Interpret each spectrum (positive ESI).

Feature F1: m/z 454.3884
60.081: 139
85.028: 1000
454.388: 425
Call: The ion is C27H52NO4+. Class: Fatty Acyls. Observed at 7.5 min.
Fragment ions: 60.081 = C3H10N+ | 85.028 = C4H5O2+ | 454.388 = C27H52NO4+ (precursor)

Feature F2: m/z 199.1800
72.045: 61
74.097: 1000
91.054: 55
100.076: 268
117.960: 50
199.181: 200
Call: Likely formula C11H22N2O ([M+H]+, ion C11H23N2O+). Class: Organic carbonic acids and derivatives. Observed at 9.2 min.
Fragment ions: 72.045 = C3H6NO+ loss of C8H17N | 74.097 = C4H12N+ loss of C7H11NO | 91.054 = C7H7+ loss of C4H16N2O | 100.076 = C5H10NO+ loss of C6H13N | 199.181 = C11H23N2O+ (precursor)
Chance of each structure for C11H22N2O [M+H]+: 3-cyclohexyl-1,1-diethylurea, CCN(CC)C(=O)NC1CCCCC1: 0.20 | none of these: 0.80

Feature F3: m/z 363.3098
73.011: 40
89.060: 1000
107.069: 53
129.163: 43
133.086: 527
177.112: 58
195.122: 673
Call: Likely formula C20H42O5 ([M+H]+, ion C20H43O5+). Class: Organooxygen compounds. Observed at 7.0 min.
Fragment ions: 107.069 = C4H11O3+ | 129.163 = C9H21+ | 195.122 = C8H19O5+ loss of C12H24
Chance of each structure for C20H42O5 [M+H]+: 3,6,9,12-Tetraoxatetracosan-1-ol, CCCCCCCCCCCCOCCOCCOCCOCCO: 0.30 | 2-[2-[2-(2-dodecan-2-yloxyethoxy)ethoxy]ethoxy]ethanol, CCCCCCCCCCC(C)OCCOCCOCCOCCO: 0.08 | none of these: 0.62

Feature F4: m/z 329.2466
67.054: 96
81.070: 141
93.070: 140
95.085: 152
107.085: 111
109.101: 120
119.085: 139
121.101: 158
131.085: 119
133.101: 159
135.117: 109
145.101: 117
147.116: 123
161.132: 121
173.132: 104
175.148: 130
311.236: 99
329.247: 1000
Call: The ion is C22H33O2+. Class: Fatty Acyls. Observed at 7.7 min.
Fragment ions: 67.054 = C5H7+ | 81.070 = C6H9+ | 93.070 = C7H9+ | 95.085 = C7H11+ | 107.085 = C8H11+ | 109.101 = C8H13+ | 119.085 = C9H11+ | 121.101 = C9H13+ | 131.085 = C10H11+ loss of C12H22O2 | 133.101 = C10H13+ loss of C12H20O2 | 135.117 = C10H15+ loss of C12H18O2 | 145.101 = C11H13+ loss of C11H20O2 | 147.116 = C11H15+ loss of C11H18O2 | 161.132 = C12H17+ loss of C10H16O2 | 173.132 = C13H17+ loss of C9H16O2 | 175.148 = C13H19+ loss of C9H14O2 | 311.236 = C22H31O+ loss of H2O | 329.247 = C22H33O2+ (precursor)

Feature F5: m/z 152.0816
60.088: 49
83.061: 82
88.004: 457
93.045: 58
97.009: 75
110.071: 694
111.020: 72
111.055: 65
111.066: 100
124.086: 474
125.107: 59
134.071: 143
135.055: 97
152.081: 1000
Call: The ion is C7H10N3O+. Observed at 9.4 min.
Fragment ions: 83.061 = C4H7N2+ loss of C3H3NO | 93.045 = C5H5N2+ loss of C2H5NO | 110.071 = C5H8N3+ loss of C2H2O | 111.055 = C5H7N2O+ loss of C2H3N | 124.086 = C6H10N3+ loss of CO | 134.071 = C7H8N3+ loss of H2O | 135.055 = C7H7N2O+ loss of NH3 | 152.081 = C7H10N3O+ (precursor)
Chance of each structure for C7H11N3O2 [M+H-H2O]+: 3-amino-4-(1H-imidazol-5-yl)butanoic acid, NC(CC(=O)O)Cc1cnc[nH]1: 0.30 | 1-Methyl-L-histidine, Cn1cnc(CC(N)C(=O)O)c1: 0.04 | none of these: 0.66

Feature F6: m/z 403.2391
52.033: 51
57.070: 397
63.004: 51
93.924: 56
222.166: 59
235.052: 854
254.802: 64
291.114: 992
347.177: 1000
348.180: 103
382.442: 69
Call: Likely formula C24H35O3P ([M+H]+, ion C24H36O3P+). Class: Benzene and substituted derivatives. Observed at 9.1 min.
Fragment ions: 57.070 = C4H9+ | 235.052 = C12H12O3P+ loss of C12H24 | 291.114 = C16H20O3P+ loss of C8H16 | 347.177 = C20H28O3P+ loss of C4H8
Chance of each structure for C24H35O3P [M+H]+: CC(C)(C)c1ccc(OP(O)Oc2ccc(C(C)(C)C)cc2C(C)(C)C)cc1: 0.12 | CC(C)(C)c1ccc(OP(O)Oc2ccccc2C(C)(C)C)c(C(C)(C)C)c1: 0.09 | CCCCOP(Oc1ccc(C(C)(C)C)cc1)Oc1ccc(C(C)(C)C)cc1 (in silico): 0.04 | none of these: 0.75

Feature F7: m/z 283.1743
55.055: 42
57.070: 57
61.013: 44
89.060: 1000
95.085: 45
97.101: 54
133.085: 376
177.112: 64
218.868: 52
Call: The ion is C12H27O7+. Class: Organooxygen compounds. Observed at 7.0 min.
Fragment ions: 55.055 = C4H7+ | 57.070 = C4H9+ | 89.060 = C4H9O2+ loss of C8H18O5 | 95.085 = C7H11+ loss of C5H16O7 | 97.101 = C7H13+ loss of C5H14O7 | 133.085 = C6H13O3+ loss of C6H14O4 | 177.112 = C8H17O4+ loss of C4H10O3

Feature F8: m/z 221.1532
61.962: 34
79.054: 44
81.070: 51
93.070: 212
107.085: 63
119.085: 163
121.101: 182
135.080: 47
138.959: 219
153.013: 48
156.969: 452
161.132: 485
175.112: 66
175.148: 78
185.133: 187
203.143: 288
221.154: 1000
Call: The ion is C14H21O2+. Observed at 7.8 min.
Fragment ions: 79.054 = C6H7+ loss of C8H14O2 | 81.070 = C6H9+ loss of C8H12O2 | 93.070 = C7H9+ loss of C7H12O2 | 107.085 = C8H11+ loss of C6H10O2 | 119.085 = C9H11+ loss of C5H10O2 | 121.101 = C9H13+ loss of C5H8O2 | 135.080 = C9H11O+ loss of C5H10O | 161.132 = C12H17+ loss of C2H4O2 | 175.112 = C12H15O+ loss of C2H6O | 175.148 = C13H19+ loss of CH2O2 | 185.133 = C14H17+ loss of 2 H2O | 203.143 = C14H19O+ loss of H2O | 221.154 = C14H21O2+ (precursor)

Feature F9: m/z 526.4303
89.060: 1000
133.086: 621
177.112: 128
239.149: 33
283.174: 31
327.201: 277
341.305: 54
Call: Likely formula C27H56O8 ([M+NH4]+, ion C27H60NO8+). Class: Organooxygen compounds. Observed at 7.3 min.
Fragment ions: 327.201 = C14H31O8+ loss of C13H29N
Chance of each structure for C27H56O8 [M+NH4]+: CCCCCCCCCCCCCOCCOCCOCCOCCOCCOCCOCCO: 0.19 | CCCCCCCCCCCC(C)OCCOCCOCCOCCOCCOCCOCCO (in silico): 0.10 | none of these: 0.71

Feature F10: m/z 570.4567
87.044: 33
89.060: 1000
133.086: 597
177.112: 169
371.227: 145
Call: Likely formula C29H60O9 ([M+NH4]+, ion C29H64NO9+). Class: Organooxygen compounds. Observed at 7.3 min.
Fragment ions: 89.060 = C4H9O2+ | 133.086 = C6H13O3+ | 177.112 = C8H17O4+ | 371.227 = C16H35O9+ loss of C13H29N
Chance of each structure for C29H60O9 [M+NH4]+: CCCCCCCCCCCC(C)OCCOCCOCCOCCOCCOCCOCCOCCO: 0.26 | CCCCCCCCCCCCCOCCOCCOCCOCCOCCOCCOCCOCCO: 0.14 | CCCCCCCCCCC(CC)OCCOCCOCCOCCOCCOCCOCCOCCO (in silico): 0.04 | CCCCCCC(CCCCCC)OCCOCCOCCOCCOCCOCCOCCOCCO (in silico): 0.03 | none of these: 0.53

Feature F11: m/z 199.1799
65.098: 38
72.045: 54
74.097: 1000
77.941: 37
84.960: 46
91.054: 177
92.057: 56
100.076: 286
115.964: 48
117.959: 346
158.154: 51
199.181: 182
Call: Likely formula C11H22N2O ([M+H]+, ion C11H23N2O+). Class: Organic carbonic acids and derivatives. Observed at 7.1 min.
Fragment ions: 72.045 = C3H6NO+ loss of C8H17N | 74.097 = C4H12N+ loss of C7H11NO | 91.054 = C7H7+ loss of C4H16N2O | 100.076 = C5H10NO+ loss of C6H13N | 158.154 = C9H20NO+ loss of C2H3N | 199.181 = C11H23N2O+ (precursor)
Chance of each structure for C11H22N2O [M+H]+: 3-cyclohexyl-1,1-diethylurea, CCN(CC)C(=O)NC1CCCCC1: 0.38 | none of these: 0.62

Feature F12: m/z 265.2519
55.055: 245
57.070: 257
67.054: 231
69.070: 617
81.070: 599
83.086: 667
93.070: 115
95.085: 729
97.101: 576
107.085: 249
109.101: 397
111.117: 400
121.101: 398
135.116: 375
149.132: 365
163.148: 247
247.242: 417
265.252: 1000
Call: Lipid FA 18:1 (C18H34O2, [M+H-H2O]+), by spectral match. Belongs to fatty acid. Observed at 8.3 min.
Fragment ions: 55.055 = C4H7+ | 57.070 = C4H9+ | 67.054 = C5H7+ loss of C13H26O | 69.070 = C5H9+ loss of C13H24O | 81.070 = C6H9+ loss of C12H24O | 83.086 = C6H11+ loss of C12H22O | 93.070 = C7H9+ loss of C11H24O | 95.085 = C7H11+ loss of C11H22O | 97.101 = C7H13+ loss of C11H20O | 107.085 = C8H11+ loss of C10H22O | 109.101 = C8H13+ loss of C10H20O | 111.117 = C8H15+ loss of C10H18O | 121.101 = C9H13+ loss of C9H20O | 135.116 = C10H15+ loss of C8H18O | 149.132 = C11H17+ loss of C7H16O | 163.148 = C12H19+ loss of C6H14O | 247.242 = C18H31+ loss of H2O | 265.252 = C18H33O+ (precursor)

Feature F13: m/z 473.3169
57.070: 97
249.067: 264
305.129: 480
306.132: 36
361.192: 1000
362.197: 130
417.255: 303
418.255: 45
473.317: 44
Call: Likely formula C29H45O3P ([M+H]+, ion C29H46O3P+). Class: Benzene and substituted derivatives. Observed at 9.1 min.
Fragment ions: 57.070 = C4H9+ | 249.067 = C13H14O3P+ | 305.129 = C17H22O3P+ loss of C12H24 | 361.192 = C21H30O3P+ loss of C8H16 | 417.255 = C25H38O3P+ loss of C4H8 | 473.317 = C29H46O3P+ (precursor)
Chance of each structure for C29H45O3P [M+H]+: CC(C)(C)c1ccc(OP(C)(=O)Oc2ccc(C(C)(C)C)cc2C(C)(C)C)c(C(C)(C)C)c1: 0.25 | bis(2,4-ditert-butylphenyl) methyl phosphite, COP(Oc1ccc(C(C)(C)C)cc1C(C)(C)C)Oc1ccc(C(C)(C)C)cc1C(C)(C)C: 0.14 | Cc1cc(C(C)(C)C)c(OP(O)Oc2ccc(C(C)(C)C)cc2C(C)(C)C)c(C(C)(C)C)c1: 0.11 | none of these: 0.50

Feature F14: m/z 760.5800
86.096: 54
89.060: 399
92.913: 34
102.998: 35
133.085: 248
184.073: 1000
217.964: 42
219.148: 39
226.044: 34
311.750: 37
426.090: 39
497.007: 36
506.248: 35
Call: PC 34:1, C42H82NO8P, [M+H]+; phosphatidylcholine by its class-specific fragments. Sum composition; the individual chains are not resolved. Observed at 7.6 min.
Fragment ions: 86.096 = C5H12N+ | 184.073 = C5H15NO4P+

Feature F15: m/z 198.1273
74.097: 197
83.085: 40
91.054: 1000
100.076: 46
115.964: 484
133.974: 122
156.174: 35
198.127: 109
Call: The ion is C14H16N+. Class: Benzene and substituted derivatives. Observed at 9.0 min.
Fragment ions: 83.085 = C6H11+ loss of C8H5N | 91.054 = C7H7+ loss of C7H9N | 198.127 = C14H16N+ (precursor)

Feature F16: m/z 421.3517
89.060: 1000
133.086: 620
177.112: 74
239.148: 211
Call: Likely formula C23H48O6 ([M+H]+, ion C23H49O6+). Class: Organooxygen compounds. Observed at 7.4 min.
Fragment ions: 239.148 = C10H23O6+ loss of C13H26
Chance of each structure for C23H48O6 [M+H]+: 2-[2-[2-[2-(2-tridecoxyethoxy)ethoxy]ethoxy]ethoxy]ethanol, CCCCCCCCCCCCCOCCOCCOCCOCCOCCO: 0.16 | CCCCCCCCCCCC(C)OCCOCCOCCOCCOCCO (in silico): 0.08 | none of these: 0.76

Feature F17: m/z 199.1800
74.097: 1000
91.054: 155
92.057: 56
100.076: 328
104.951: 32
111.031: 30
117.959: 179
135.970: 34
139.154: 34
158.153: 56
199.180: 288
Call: Likely formula C11H22N2O ([M+H]+, ion C11H23N2O+). Class: Organic carbonic acids and derivatives. Observed at 8.7 min.
Fragment ions: 74.097 = C4H12N+ loss of C7H11NO | 91.054 = C7H7+ loss of C4H16N2O | 100.076 = C5H10NO+ loss of C6H13N | 158.153 = C9H20NO+ loss of C2H3N | 199.180 = C11H23N2O+ (precursor)
Chance of each structure for C11H22N2O [M+H]+: 3-cyclohexyl-1,1-diethylurea, CCN(CC)C(=O)NC1CCCCC1: 0.38 | none of these: 0.62

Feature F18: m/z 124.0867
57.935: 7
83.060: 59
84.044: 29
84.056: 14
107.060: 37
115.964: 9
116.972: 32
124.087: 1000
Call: The ion is C6H10N3+. Class: Diazines. Observed at 9.4 min.
Fragment ions: 83.060 = C4H7N2+ loss of C2H3N | 84.056 = C3H6N3+ loss of C3H4 | 107.060 = C6H7N2+ loss of NH3 | 124.087 = C6H10N3+ (precursor)

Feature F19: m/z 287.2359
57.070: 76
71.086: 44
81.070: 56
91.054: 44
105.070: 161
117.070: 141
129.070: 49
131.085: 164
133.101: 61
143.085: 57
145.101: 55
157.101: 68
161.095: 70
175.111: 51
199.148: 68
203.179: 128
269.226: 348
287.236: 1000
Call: The ion is C20H31O+. Observed at 7.3 min.
Fragment ions: 57.070 = C4H9+ | 71.086 = C5H11+ | 81.070 = C6H9+ | 91.054 = C7H7+ loss of C13H24O | 105.070 = C8H9+ loss of C12H22O | 117.070 = C9H9+ loss of C11H22O | 129.070 = C10H9+ loss of C10H22O | 131.085 = C10H11+ loss of C10H20O | 133.101 = C10H13+ loss of C10H18O | 143.085 = C11H11+ loss of C9H20O | 145.101 = C11H13+ loss of C9H18O | 157.101 = C12H13+ loss of C8H18O | 161.095 = C11H13O+ loss of C9H18 | 175.111 = C12H15O+ loss of C8H16 | 199.148 = C15H19+ loss of C5H12O | 203.179 = C15H23+ loss of C5H8O | 269.226 = C20H29+ loss of H2O | 287.236 = C20H31O+ (precursor)

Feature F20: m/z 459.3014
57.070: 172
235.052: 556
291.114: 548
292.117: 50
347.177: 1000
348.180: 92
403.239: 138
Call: Likely formula C28H43O3P ([M+H]+, ion C28H44O3P+). Class: Benzene and substituted derivatives. Observed at 9.1 min.
Fragment ions: 57.070 = C4H9+ | 235.052 = C12H12O3P+ | 291.114 = C16H20O3P+ loss of C12H24 | 347.177 = C20H28O3P+ loss of C8H16 | 403.239 = C24H36O3P+ loss of C4H8
Chance of each structure for C28H43O3P [M+H]+: bis(2,4-ditert-butylphenyl) hydrogen phosphite, CC(C)(C)c1ccc(OP(O)Oc2ccc(C(C)(C)C)cc2C(C)(C)C)c(C(C)(C)C)c1: 0.49 | bis(3,5-ditert-butylphenyl) hydrogen phosphite, CC(C)(C)c1cc(OP(O)Oc2cc(C(C)(C)C)cc(C(C)(C)C)c2)cc(C(C)(C)C)c1: 0.03 | bis(3,4-ditert-butylphenyl) hydrogen phosphite, CC(C)(C)c1ccc(OP(O)Oc2ccc(C(C)(C)C)c(C(C)(C)C)c2)cc1C(C)(C)C: 0.03 | none of these: 0.45

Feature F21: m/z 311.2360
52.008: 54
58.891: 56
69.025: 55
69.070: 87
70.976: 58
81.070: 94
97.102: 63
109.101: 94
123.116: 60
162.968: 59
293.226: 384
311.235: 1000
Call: The ion is C22H31O+. Observed at 7.8 min.
Fragment ions: 69.070 = C5H9+ | 81.070 = C6H9+ | 97.102 = C7H13+ | 109.101 = C8H13+ | 123.116 = C9H15+ loss of C13H16O | 293.226 = C22H29+ loss of H2O | 311.235 = C22H31O+ (precursor)
Chance of each structure: CC(C=CC1=C(C)CCCC1(C)C)=CC1=CC(=CC=O)CCC1 as [M+H]+: 0.11 | CC12CCC(O)CC1CCC1C2CCC23CC=CC(=O)C2CCC13 as [M+H-H2O]+: 0.08 | CC12CCC(O)CC1CCC1C2CCC23C(=O)C=CCC2CCC13 as [M+H-H2O]+: 0.05 | none of these: 0.76

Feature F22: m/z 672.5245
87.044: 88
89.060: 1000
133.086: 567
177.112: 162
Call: Likely formula C34H70O11 ([M+NH4]+, ion C34H74NO11+). Class: Organooxygen compounds. Observed at 7.6 min.
Fragment ions: 87.044 = C4H7O2+ | 89.060 = C4H9O2+ | 133.086 = C6H13O3+ | 177.112 = C8H17O4+
Chance of each structure for C34H70O11 [M+NH4]+: CCCCCCCCCCCCCCOCCOCCOCCOCCOCCOCCOCCOCCOCCOCCO: 0.28 | CCCCCCCCCCCCC(C)OCCOCCOCCOCCOCCOCCOCCOCCOCCOCCO (in silico): 0.05 | none of these: 0.67

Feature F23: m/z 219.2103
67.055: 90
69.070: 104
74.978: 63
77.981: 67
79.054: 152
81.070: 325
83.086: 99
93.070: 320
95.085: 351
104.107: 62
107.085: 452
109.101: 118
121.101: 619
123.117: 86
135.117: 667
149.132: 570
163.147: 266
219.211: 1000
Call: The ion is C16H27+. Observed at 7.7 min.
Fragment ions: 67.055 = C5H7+ loss of C11H20 | 69.070 = C5H9+ loss of C11H18 | 79.054 = C6H7+ loss of C10H20 | 81.070 = C6H9+ loss of C10H18 | 83.086 = C6H11+ loss of C10H16 | 93.070 = C7H9+ loss of C9H18 | 95.085 = C7H11+ loss of C9H16 | 107.085 = C8H11+ loss of C8H16 | 109.101 = C8H13+ loss of C8H14 | 121.101 = C9H13+ loss of C7H14 | 123.117 = C9H15+ loss of C7H12 | 135.117 = C10H15+ loss of C6H12 | 149.132 = C11H17+ loss of C5H10 | 163.147 = C12H19+ loss of C4H8 | 219.211 = C16H27+ (precursor)

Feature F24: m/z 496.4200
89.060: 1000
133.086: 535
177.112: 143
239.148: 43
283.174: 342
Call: Likely formula C26H54O7 ([M+NH4]+, ion C26H58NO7+). Class: Organooxygen compounds. Observed at 7.8 min.
Fragment ions: 239.148 = C10H23O6+ | 283.174 = C12H27O7+
Chance of each structure for C26H54O7 [M+NH4]+: 3,6,9,12,15,18-Hexaoxadotriacontan-1-ol, CCCCCCCCCCCCCCOCCOCCOCCOCCOCCOCCO: 0.30 | CCCCCCCCCCCCC(C)OCCOCCOCCOCCOCCOCCO (in silico): 0.07 | none of these: 0.63

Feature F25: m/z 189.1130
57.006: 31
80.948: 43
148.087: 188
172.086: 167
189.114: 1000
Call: The ion is C10H13N4+. Observed at 9.2 min.
Fragment ions: 148.087 = C8H10N3+ loss of C2H3N | 172.086 = C10H10N3+ loss of NH3 | 189.114 = C10H13N4+ (precursor)

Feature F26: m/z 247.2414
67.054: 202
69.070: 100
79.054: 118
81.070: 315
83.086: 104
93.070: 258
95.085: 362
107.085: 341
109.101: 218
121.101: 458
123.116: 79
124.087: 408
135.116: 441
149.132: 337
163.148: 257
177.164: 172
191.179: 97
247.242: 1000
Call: The ion is C18H31+. Observed at 8.3 min.
Fragment ions: 67.054 = C5H7+ loss of C13H24 | 69.070 = C5H9+ loss of C13H22 | 79.054 = C6H7+ loss of C12H24 | 81.070 = C6H9+ loss of C12H22 | 83.086 = C6H11+ loss of C12H20 | 93.070 = C7H9+ loss of C11H22 | 95.085 = C7H11+ loss of C11H20 | 107.085 = C8H11+ loss of C10H20 | 109.101 = C8H13+ loss of C10H18 | 121.101 = C9H13+ loss of C9H18 | 123.116 = C9H15+ loss of C9H16 | 135.116 = C10H15+ loss of C8H16 | 149.132 = C11H17+ loss of C7H14 | 163.148 = C12H19+ loss of C6H12 | 177.164 = C13H21+ loss of C5H10 | 191.179 = C14H23+ loss of C4H8 | 247.242 = C18H31+ (precursor)

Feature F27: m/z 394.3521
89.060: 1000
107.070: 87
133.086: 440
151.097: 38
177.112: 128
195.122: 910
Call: Likely formula C21H44O5 ([M+NH4]+, ion C21H48NO5+). Class: Organooxygen compounds. Observed at 7.4 min.
Fragment ions: 107.070 = C4H11O3+ | 195.122 = C8H19O5+ loss of C13H29N
Chance of each structure for C21H44O5 [M+NH4]+: 2-[2-[2-(2-tridecoxyethoxy)ethoxy]ethoxy]ethanol, CCCCCCCCCCCCCOCCOCCOCCOCCO: 0.13 | 2-[2-[2-(2-tridecan-7-yloxyethoxy)ethoxy]ethoxy]ethanol, CCCCCCC(CCCCCC)OCCOCCOCCOCCO: 0.06 | CCCCCCCCCCCC(C)OCCOCCOCCOCCO (in silico): 0.04 | none of these: 0.77

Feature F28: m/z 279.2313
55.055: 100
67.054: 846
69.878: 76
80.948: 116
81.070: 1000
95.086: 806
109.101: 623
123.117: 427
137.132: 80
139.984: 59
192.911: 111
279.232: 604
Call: The ion is C18H31O2+. Class: Fatty Acyls. Observed at 7.5 min.
Fragment ions: 55.055 = C4H7+ | 67.054 = C5H7+ | 81.070 = C6H9+ loss of C12H22O2 | 95.086 = C7H11+ loss of C11H20O2 | 109.101 = C8H13+ loss of C10H18O2 | 123.117 = C9H15+ loss of C9H16O2 | 137.132 = C10H17+ loss of C8H14O2 | 279.232 = C18H31O2+ (precursor)

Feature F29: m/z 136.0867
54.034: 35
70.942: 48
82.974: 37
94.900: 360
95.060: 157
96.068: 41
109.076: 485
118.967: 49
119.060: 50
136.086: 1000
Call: The ion is C7H10N3+. Observed at 8.3 min.
Fragment ions: 54.034 = C3H4N+ loss of C4H6N2 | 95.060 = C5H7N2+ loss of C2H3N | 109.076 = C6H9N2+ loss of HCN | 119.060 = C7H7N2+ loss of NH3 | 136.086 = C7H10N3+ (precursor)

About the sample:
Organism: Mus musculus
Mass spectrometer: Q Exactive
Preparation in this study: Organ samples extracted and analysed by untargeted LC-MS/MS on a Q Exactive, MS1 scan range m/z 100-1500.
Sex: female
Dataset: ABX 3D Mouse Plates 22-28
